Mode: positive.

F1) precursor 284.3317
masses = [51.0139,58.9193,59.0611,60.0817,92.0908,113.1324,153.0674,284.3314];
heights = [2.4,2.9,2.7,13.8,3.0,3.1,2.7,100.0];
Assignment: Ion formula C19H42N+; adduct and structure open. Likely class: Organonitrogen compounds. Eluted at 388 s.
Peaks: 284.3314 precursor; 113.1324 C8H17+ loss of C11H25N; 60.0817 C3H10N+

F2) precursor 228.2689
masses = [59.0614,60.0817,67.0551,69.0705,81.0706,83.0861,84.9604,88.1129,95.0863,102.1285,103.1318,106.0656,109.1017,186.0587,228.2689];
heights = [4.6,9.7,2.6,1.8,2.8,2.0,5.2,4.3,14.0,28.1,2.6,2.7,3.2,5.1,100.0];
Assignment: Ion formula C15H34N+; adduct and structure open. Eluted at 417 s.
Peaks: 228.2689 precursor; 83.0861 C6H11+ loss of C9H23N; 69.0705 C5H9+ loss of C10H25N

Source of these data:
Source: Homo sapiens
This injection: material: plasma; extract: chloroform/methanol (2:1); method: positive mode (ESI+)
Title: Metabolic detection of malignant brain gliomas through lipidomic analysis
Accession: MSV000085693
